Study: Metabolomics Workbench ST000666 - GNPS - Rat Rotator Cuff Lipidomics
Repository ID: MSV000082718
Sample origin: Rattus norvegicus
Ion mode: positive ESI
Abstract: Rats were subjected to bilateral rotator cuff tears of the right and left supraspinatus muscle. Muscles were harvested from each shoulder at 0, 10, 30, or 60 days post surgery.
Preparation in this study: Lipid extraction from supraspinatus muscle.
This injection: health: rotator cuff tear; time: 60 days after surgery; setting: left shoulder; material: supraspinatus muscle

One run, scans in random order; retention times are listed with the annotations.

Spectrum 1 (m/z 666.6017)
262.252,"9" = C18H32N+;
263.258,"6";
264.269,"17" = C18H34N+;
265.271,"12";
282.279,"2";
283.281,"2";
311.294,"6" = C20H39O2+;
337.272,"2";
339.289,"10" = C21H39O3+;
341.304,"22" = C21H41O3+;
365.304,"24" = C23H41O3+;
367.320,"11" = C23H43O3+;
369.336,"4";
428.425,"2";
551.502,"3";
601.609,"3";
613.609,"6";
630.615,"2";
631.485,"3";
631.568,"100" = C41H75O4+ (H2O + NH3 lost);
631.617,"88";
649.572,"6" = C41H77O5+ (NH3 lost)
Annotation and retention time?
DG 38:2, C41H76O5, [M+NH4]+; diacylglycerol by its class-specific fragments. Sum composition; the individual chains are not resolved. Retention time: 8.5 min.

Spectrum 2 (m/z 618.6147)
250.253,"1";
252.267,"5" = C17H34N+;
264.268,"49" = C18H34N+;
282.279,"8" = C18H36NO+;
354.373,"2";
588.605,"3" = C40H78NO+ (CH2O lost);
600.605,"10" = C41H78NO+ (H2O lost);
616.664,"1";
618.616,"100" = precursor
Annotation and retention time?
Ion formula C41H80NO2+; adduct and structure open. Class: Sphingolipids. Retention time: 8.7 min.

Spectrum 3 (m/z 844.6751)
184.073,"17" = C5H15NO4P+;
195.036,"3";
196.040,"1";
467.369,"1";
493.389,"3" = C30H53O5+;
551.497,"1";
575.497,"1";
577.516,"2" = C37H69O4+;
625.507,"1";
706.581,"1";
706.681,"5";
747.592,"1";
754.599,"3" = C48H83O4P+•;
766.570,"3";
766.654,"5";
786.595,"2" = C44H85NO8P+ (C4H10 lost);
807.566,"17";
807.677,"8";
826.694,"2";
837.683,"1";
841.999,"1";
844.676,"100" = precursor
Which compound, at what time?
[M+H]+ of PC 40:1, C48H94NO8P (rule-based lipid annotation). Retention time: 8.4 min.

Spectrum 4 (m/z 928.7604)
293.209,"8" = C18H29O3+;
551.505,"1";
575.499,"1";
577.515,"2" = C37H69O4+;
578.521,"2";
589.478,"1";
590.482,"2" = C36H64NO5+;
601.516,"26" = C39H69O4+;
615.499,"1";
616.504,"3";
627.476,"1";
629.475,"44" = C39H65O6+;
631.490,"34" = C39H67O6+;
748.616,"2";
854.735,"1";
872.741,"5" = C54H98NO7+ (C3H4O lost);
893.719,"6" = C57H97O7+ (H2O + NH3 lost);
901.736,"9" = C55H99NO8+•;
907.700,"7";
907.772,"19";
911.731,"12" = C57H99O8+ (NH3 lost);
928.758,"100" = precursor
Annotation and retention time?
Ion formula C57H102NO8+; adduct and structure open. Class: Glycerolipids. Retention time: 8.7 min.

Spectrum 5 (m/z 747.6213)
59.063,"15";
184.072,"1";
245.224,"1";
247.241,"1";
263.237,"2";
265.252,"2";
339.289,"1";
383.317,"2";
407.315,"40" = C25H43O4+;
409.331,"37" = C25H45O4+;
411.345,"3" = C25H47O4+;
433.332,"4" = C27H45O4+;
573.484,"3";
597.486,"1";
601.518,"53";
606.556,"1";
671.567,"2";
689.574,"4" = C43H77O6+ (C2H6N2 lost);
704.361,"1";
706.594,"33" = C43H80NO6+ (C2H3N lost);
745.249,"1";
747.621,"100" = precursor
Which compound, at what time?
Ion formula C45H83N2O6+; adduct and structure open. This ion alone may not settle the call. Retention time: 8.6 min.

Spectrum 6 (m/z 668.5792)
264.268,"2" = C18H34N+;
265.253,"2" = C18H33O+;
282.278,"2" = C18H36NO+;
300.289,"2" = C18H38NO2+;
318.300,"1";
367.283,"2" = C22H39O4+;
368.387,"1";
369.299,"23" = C22H41O4+;
381.299,"8" = C23H41O4+;
383.315,"12" = C23H43O4+;
395.315,"36" = C24H43O4+;
397.330,"10" = C24H45O4+;
409.331,"15" = C25H45O4+;
423.348,"2" = C26H47O4+;
549.487,"10" = C35H65O4+ (C5H13NO2 lost);
563.502,"32" = C36H67O4+ (C4H11NO2 lost);
577.518,"12" = C37H69O4+ (C3H9NO2 lost);
591.534,"3" = C38H71O4+ (C2H7NO2 lost);
632.629,"4";
650.642,"24";
651.556,"1";
668.582,"100" = precursor
Annotation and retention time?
Ion formula probably C40H78NO6+. Retention time: 8.6 min.

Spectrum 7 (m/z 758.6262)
184.073,"53";
203.180,"2";
269.226,"3";
287.237,"5" = C20H31O+;
295.243,"3";
313.254,"8" = C22H33O+;
411.345,"36" = C25H47O4+;
431.315,"3";
437.361,"38" = C27H49O4+;
457.330,"5" = C29H45O4+;
459.348,"8" = C29H47O4+;
485.361,"22" = C31H49O4+;
625.514,"28";
627.531,"4" = C41H71O4+ (C6H13NO2 lost);
653.549,"7" = C43H73O4+ (C4H11NO2 lost);
687.547,"4";
715.580,"3";
732.608,"38";
741.599,"21" = C47H81O6+ (NH3 lost);
749.540,"15";
749.637,"100";
756.176,"3"
Identity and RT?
Level 3: TG 44:5 | C47H80O6 | [M+NH4]+. Retention time: 8.9 min.

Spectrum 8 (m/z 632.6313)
252.268,"4" = C17H34N+;
264.268,"40" = C18H34N+;
282.279,"7" = C18H36NO+;
293.209,"1";
294.216,"1";
368.389,"1";
429.372,"3";
602.622,"3" = C41H80NO+ (CH2O lost);
603.533,"23";
614.621,"9" = C42H80NO+ (H2O lost);
630.631,"1";
632.632,"100" = precursor
Identity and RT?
Ion formula C42H82NO2+; adduct and structure open. Class: Sphingolipids. Retention time: 8.9 min.

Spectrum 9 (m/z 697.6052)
59.063,"13";
239.237,"6" = C16H31O+;
355.282,"8" = C21H39O4+;
382.108,"1";
383.315,"100" = C23H43O4+;
411.344,"2";
551.503,"65" = C35H67O4+ (C6H14N2O2 lost);
579.534,"4" = C37H71O4+ (C4H10N2O2 lost);
656.577,"5";
697.607,"50" = precursor
Identity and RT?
Ion formula C41H81N2O6+; adduct and structure open. This ion alone may not settle the call. Retention time: 8.7 min.

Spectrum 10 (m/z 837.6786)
184.074,"1";
654.613,"15";
778.606,"30" = C44H86NNaO6P+ (C3H9N lost);
815.697,"2";
819.701,"5";
835.028,"1";
837.678,"100" = precursor
What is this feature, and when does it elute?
[M+Na]+ of SM 42:1;O2, C47H95N2O6P. Retention time: 8.3 min.

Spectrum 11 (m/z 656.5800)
239.237,"6" = C16H31O+;
355.284,"16" = C21H39O4+;
382.109,"2";
383.315,"100" = C23H43O4+;
411.346,"4";
523.470,"2";
551.501,"86" = C35H67O4+ (C4H11NO2 lost);
579.534,"8" = C37H71O4+ (C2H7NO2 lost);
629.477,"3";
654.506,"2";
656.580,"54" = precursor
Annotation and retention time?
C39H78NO6+; most likely C39H74O6 as [M+NH4]+. No structure assigned. Class: Glycerolipids. Retention time: 8.7 min.

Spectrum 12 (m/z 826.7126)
217.017,"21";
252.268,"2";
264.268,"21" = C18H34N+;
282.281,"2";
411.045,"45";
575.503,"2";
587.053,"6";
605.072,"15";
623.502,"9";
628.638,"10" = C43H82NO+ (C6H14O7 lost);
630.659,"2";
646.647,"33" = C43H84NO2+ (C6H12O6 lost);
664.653,"6";
711.549,"9";
742.599,"5";
762.215,"7";
762.584,"3";
781.077,"3";
799.104,"7";
799.245,"40";
808.701,"86" = C49H94NO7+ (H2O lost);
826.702,"100"
What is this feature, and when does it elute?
C49H96NO8+; most likely C49H95NO8 as [M+H]+. No structure assigned. Class: Sphingolipids. Retention time: 8.6 min.

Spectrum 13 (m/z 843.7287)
184.073,"26" = C5H15NO4P+;
313.253,"1";
411.348,"3";
437.362,"3";
457.334,"1";
459.344,"1";
485.361,"2";
625.516,"4";
653.547,"1";
732.615,"1";
741.597,"2";
749.635,"3";
758.605,"32";
825.713,"1";
841.059,"1";
843.727,"100" = precursor
Identity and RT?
[M+H]+ of SM 44:1;O2, C49H99N2O6P (rule-based lipid annotation). Sum composition; the individual chains are not resolved. Retention time: 8.9 min.

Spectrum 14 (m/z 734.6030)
184.072,"7" = C5H15NO4P+;
369.300,"2" = C22H41O4+;
395.317,"3" = C24H43O4+;
407.314,"2";
408.317,"3";
409.326,"4";
418.336,"4";
435.344,"4";
436.347,"11";
437.354,"6";
549.486,"1";
563.504,"4";
577.521,"2";
600.506,"2";
601.509,"6";
628.538,"2";
629.541,"7";
650.643,"4";
668.583,"10";
668.654,"6";
717.593,"7";
734.608,"100" = precursor
Annotation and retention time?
ether phosphatidylcholine; PC O-33:0; C41H84NO7P; [M+H]+. Retention time: 8.6 min.

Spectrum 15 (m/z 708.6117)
59.064,"5";
245.227,"1";
247.242,"1";
263.237,"4" = C18H31O+;
265.253,"4" = C18H33O+;
381.299,"2";
383.315,"2";
407.315,"16" = C25H43O4+;
409.330,"100" = C25H45O4+;
411.346,"45" = C25H47O4+;
435.346,"50" = C27H47O4+;
437.362,"3";
547.470,"1";
575.502,"57" = C37H67O4+ (C6H15NO2 lost);
599.503,"3";
603.532,"81" = C39H71O4+ (C4H11NO2 lost);
623.500,"2";
632.632,"1";
649.516,"5";
691.585,"6" = C43H79O6+ (NH3 lost);
706.371,"3";
708.612,"74" = precursor
Identity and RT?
triacylglycerol; TG 40:2; C43H78O6; [M+NH4]+. Retention time: 8.9 min.

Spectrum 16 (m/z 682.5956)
71.052,"1";
95.087,"1";
135.117,"1";
239.237,"4" = C16H31O+;
247.242,"2";
265.253,"7" = C18H33O+;
355.284,"1";
381.299,"19" = C23H41O4+;
382.111,"1";
383.314,"74" = C23H43O4+;
408.043,"2";
409.329,"88" = C25H45O4+;
411.346,"9" = C25H47O4+;
437.362,"2";
549.486,"13" = C35H65O4+ (C6H15NO2 lost);
575.694,"2";
577.515,"100" = C37H69O4+ (C4H11NO2 lost);
605.548,"10" = C39H73O4+ (C2H7NO2 lost);
661.538,"4";
665.570,"5" = C41H77O6+ (NH3 lost);
680.440,"3";
682.595,"40" = precursor
What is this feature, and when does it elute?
Level 3: TG 38:1 | C41H76O6 | [M+NH4]+. Retention time: 8.8 min.

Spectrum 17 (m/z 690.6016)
237.218,"2";
247.241,"2";
263.237,"4" = C18H31O+;
265.252,"7" = C18H33O+;
341.304,"3";
379.286,"5" = C23H39O4+;
381.300,"75" = C23H41O4+;
383.315,"42" = C23H43O4+;
389.303,"2";
407.316,"52" = C25H43O4+;
409.330,"46" = C25H45O4+;
435.348,"6" = C27H47O4+;
445.333,"2";
523.471,"2";
547.469,"6" = C35H63O4+ (C8H17NO lost);
573.690,"2";
575.501,"100" = C37H67O4+ (C6H13NO lost);
603.534,"21" = C39H71O4+ (C4H9NO lost);
655.561,"2";
663.555,"2";
673.578,"3";
680.582,"37"
Identity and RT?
Ion formula probably C43H80NO5+. Retention time: 8.4 min.
